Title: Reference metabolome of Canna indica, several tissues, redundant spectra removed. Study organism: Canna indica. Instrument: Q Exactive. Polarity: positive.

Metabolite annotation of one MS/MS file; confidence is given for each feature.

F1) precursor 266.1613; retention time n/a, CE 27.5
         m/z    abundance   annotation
      61.029            1
      71.050            2
      79.055            1
      81.071            4
      94.040            1
     119.036            3
     136.062          100    C5H6N5+
     137.046            1
     234.135           19 C11H16N5O+ loss of CH4O
     266.161           57 C12H20N5O2+ (precursor)
Likely formula C12H19N5O2 ([M+H]+, ion C12H20N5O2+). Likely class: Imidazopyrimidines.

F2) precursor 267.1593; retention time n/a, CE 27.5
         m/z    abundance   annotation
      57.034           23     C3H5O+
      67.055           16      C5H7+
      79.055           17      C6H7+
      81.034          100     C5H5O+
      81.071           19      C6H9+
      83.086           12     C6H11+
      91.055           23      C7H7+
      93.071           11      C7H9+
      95.050           23     C6H7O+
      95.086            7     C7H11+
     105.070           19      C8H9+
     119.086           14     C9H11+
     121.101            8     C9H13+
     129.070            9     C10H9+
     131.086            9    C10H11+
     133.101            9    C10H13+
     147.117           13    C11H15+
     149.096            7   C10H13O+
     157.101           11    C12H13+
     175.112           13 C12H15O+ loss of C3H8O3
     193.122           23 C12H17O2+ loss of C3H6O2
     267.159           80 C15H23O4+ (precursor)
The ion is C15H23O4+.

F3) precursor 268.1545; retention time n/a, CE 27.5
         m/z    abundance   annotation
      55.055           22      C4H7+
      67.055            7      C5H7+
      69.071            3      C5H9+
      79.055            4      C6H7+
      80.050           27     C5H6N+
      81.034            9     C5H5O+
      81.070            5      C6H9+
      82.037            3
      83.086            8     C6H11+
      91.055            4      C7H7+
      94.066           60     C6H8N+
      97.102            5     C7H13+
     105.070            4      C8H9+
     110.061            9    C6H8NO+
     126.055           11   C6H8NO2+
     136.062           20
     138.055           74   C7H8NO2+
     204.138            8 C13H18NO+ loss of CH2O2 + H2O
     222.149           42 C13H20NO2+ loss of CH2O2
     232.133            8 C14H18NO2+ loss of 2 H2O
     250.144           38 C14H20NO3+ loss of H2O
     268.155          100 C14H22NO4+ (precursor)
Likely formula C14H21NO4 ([M+H]+, ion C14H22NO4+).

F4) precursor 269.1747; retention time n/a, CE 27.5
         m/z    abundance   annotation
      55.055           20      C4H7+
      57.034           36     C3H5O+
      67.055           72      C5H7+
      69.071           32      C5H9+
      79.055           47      C6H7+
      81.071          100      C6H9+
      83.050           13     C5H7O+
      83.086           18     C6H11+
      91.055           23      C7H7+
      93.070           69      C7H9+
      95.086           28     C7H11+
      97.065           15     C6H9O+
     105.070           11      C8H9+
     107.086           38     C8H11+
     111.081           11    C7H11O+
     121.101           23     C9H13+
     131.086           13    C10H11+
     135.117           15    C10H15+
     149.133           58    C11H17+
     159.117           25    C12H15+
     195.138           18 C12H19O2+ loss of C3H6O2
     269.175           73 C15H25O4+ (precursor)
The ion is C15H25O4+.

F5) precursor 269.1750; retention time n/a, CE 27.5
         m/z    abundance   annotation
      55.055           21      C4H7+
      57.034           31     C3H5O+
      67.055           83      C5H7+
      69.071           36      C5H9+
      79.055           48      C6H7+
      81.071          100      C6H9+
      83.050           14     C5H7O+
      83.086           21     C6H11+
      91.055           27      C7H7+
      93.070           72      C7H9+
      95.086           30     C7H11+
      97.065           21     C6H9O+
     105.070           12      C8H9+
     107.086           39     C8H11+
     121.101           24     C9H13+
     131.086           12    C10H11+
     135.117           13    C10H15+
     149.133           51    C11H17+
     159.117           27    C12H15+
     177.128           15 C12H17O+ loss of C3H8O3
     195.138           17 C12H19O2+ loss of C3H6O2
     269.175           83 C15H25O4+ (precursor)
The ion is C15H25O4+.

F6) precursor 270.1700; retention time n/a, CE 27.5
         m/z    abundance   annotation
      55.055            4      C4H7+
      67.055            5      C5H7+
      79.055            4      C6H7+
      81.071            5      C6H9+
      82.066            7     C5H8N+
      84.045            8    C4H6NO+
      93.070            3      C7H9+
      94.066            4     C6H8N+
      98.061            4    C5H8NO+
     100.113            3    C6H14N+
     110.060           16    C6H8NO+
     110.097            4    C7H12N+
     124.076            4   C7H10NO+
     136.076            6   C8H10NO+
     138.091           13   C8H12NO+
     154.086            4  C8H12NO2+
     206.154            5 C13H20NO+ loss of CH2O2 + H2O
     208.133            3 C12H18NO2+ loss of C2H6O2
     224.165            4 C13H22NO2+ loss of CH2O2
     234.149            7 C14H20NO2+ loss of 2 H2O
     252.160           74 C14H22NO3+ loss of H2O
     270.170          100 C14H24NO4+ (precursor)
The ion is C14H24NO4+.
Ranked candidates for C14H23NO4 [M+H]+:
- O=C(O)CCCCCCCC(=O)C=CC=NCCO 0.10
- none of these 0.90

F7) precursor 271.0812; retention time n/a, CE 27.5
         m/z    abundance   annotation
      53.039           12
      55.055            3
      57.034            4     C3H5O+
      69.034           40     C4H5O+
      70.066            2
      71.050            7
      73.029            9
      81.034           39     C5H5O+
      83.050            2
      85.029           19    C4H5O2+
      87.045            2
      97.029           18    C5H5O2+
      99.045           46    C5H7O2+
     103.039            8
     109.029          100    C6H5O2+
     127.039           83    C6H7O3+
     145.050            3    C6H9O4+
     169.050            2
     209.080            2
     235.061            2
     253.071            5 C12H13O6+ loss of H2O
     271.080           13 C12H15O7+ (precursor)
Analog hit: 4,6-O-Benzylidene-D-glucopyranose | OC1OC2COC(c3ccccc3)OC2C(O)C1O | [M+H]+ | delta +1.9793 | +O -CH2. Likely C12H14O7, observed as [M+H]+. The scaffold is a hypothesis.

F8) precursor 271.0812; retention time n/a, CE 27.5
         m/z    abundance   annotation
      53.039           12
      55.055            2
      57.034            2     C3H5O+
      69.034           21     C4H5O+
      71.050            5
      73.029           10
      81.034           34     C5H5O+
      85.029           14    C4H5O2+
      87.045            3
      95.086            1
      97.029           14    C5H5O2+
      99.045           33    C5H7O2+
     103.039            6
     109.029          100    C6H5O2+
     123.081            2
     127.039           58    C6H7O3+
     145.050            3    C6H9O4+
     169.050            2
     193.050            2
     209.082            2
     253.071            3 C12H13O6+ loss of H2O
     271.081            7 C12H15O7+ (precursor)
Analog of 4,6-O-Benzylidene-D-glucopyranose (OC1OC2COC(c3ccccc3)OC2C(O)C1O); mass difference +1.9793, +O -CH2. Formula C12H14O7, [M+H]+. Treat the relationship as a lead only.

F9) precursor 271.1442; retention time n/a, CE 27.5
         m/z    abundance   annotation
     108.081           13    C7H10N+
     109.029           11    C6H5O2+
     133.101            5    C10H13+
     159.081           13   C11H11O+
     183.104            5  C13H13N+•
     189.092            6 C12H13O2+ loss of C4H6N2
     196.076            5 C13H10NO+ loss of C3H9NO
     197.084           11 C13H11NO+•
     198.128            8 C14H16N+ loss of C2H3NO2
     199.087           10 C12H11N2O+ loss of C4H8O
     211.099           21 C14H13NO+•
     213.103           15 C13H13N2O+ loss of C3H6O
     214.111            7 C13H14N2O+•
     225.112           18
     226.123           37 C15H16NO+ loss of CH3NO
     227.118           17 C14H15N2O+ loss of C2H4O
     228.126           29 C14H16N2O+•
     243.150           25 C15H19N2O+ loss of CO
     253.135            5 C16H17N2O+ loss of H2O
     255.113           11 C15H15N2O2+ loss of CH4
     256.121           16 C15H16N2O2+•
     271.144          100 C16H19N2O2+ (precursor)
Likely formula C16H18N2O2 ([M+H]+, ion C16H19N2O2+).

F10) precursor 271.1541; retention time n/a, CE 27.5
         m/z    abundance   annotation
      79.055           28      C6H7+
      81.071           67      C6H9+
      91.055           29      C7H7+
      93.071           74      C7H9+
      95.086           31     C7H11+
      97.065           25     C6H9O+
      99.045           23    C5H7O2+
     105.070           46      C8H9+
     107.086           40     C8H11+
     109.065           39     C7H9O+
     119.086           33     C9H11+
     121.065           87     C8H9O+
     147.117           57    C11H15+
     157.102           25    C12H13+
     159.081           36   C11H11O+
     165.128           35   C11H17O+
     175.112           27 C12H15O+ loss of C2H8O4
     189.128           30 C13H17O+ loss of CH6O4
     199.112           33 C14H15O+ loss of H8O4
     217.123          100 C14H17O2+ loss of 3 H2O
     235.133           91 C14H19O3+ loss of 2 H2O
     253.143           56
The ion is C14H23O5+.

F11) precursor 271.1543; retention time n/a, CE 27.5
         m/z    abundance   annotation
      79.055           27      C6H7+
      81.071           57      C6H9+
      91.055           24      C7H7+
      93.071           63      C7H9+
      95.086           34     C7H11+
      97.065           24     C6H9O+
     105.070           46      C8H9+
     107.086           32     C8H11+
     109.065           29     C7H9O+
     119.086           27     C9H11+
     121.065           72     C8H9O+
     133.101           26    C10H13+
     147.117           48    C11H15+
     157.101           25    C12H13+
     159.081           34   C11H11O+
     165.128           26   C11H17O+
     175.112           26 C12H15O+ loss of C2H8O4
     189.128           30 C13H17O+ loss of CH6O4
     199.112           26 C14H15O+ loss of H8O4
     217.123          100 C14H17O2+ loss of 3 H2O
     235.133           97 C14H19O3+ loss of 2 H2O
     253.143           48
The ion is C14H23O5+.

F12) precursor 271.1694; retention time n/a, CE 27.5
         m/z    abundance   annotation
      55.055            4      C4H7+
      67.055            4      C5H7+
      79.055            6      C6H7+
      81.071            5      C6H9+
      83.086            4
      91.055            6      C7H7+
      93.070            5      C7H9+
     107.086            5     C8H11+
     117.070           10      C9H9+
     119.086           20     C9H11+
     129.070            3
     131.086            4    C10H11+
     135.081            9    C9H11O+
     144.057            7
     145.101            6    C11H13+
     157.101            4
     159.081          100   C11H11O+
     161.097            4
     173.096           12 C12H13O+ loss of C6H10O
     185.096            4
     253.159            9 C18H21O+ loss of H2O
     271.170           19 C18H23O2+ (precursor)
The ion is C18H23O2+.
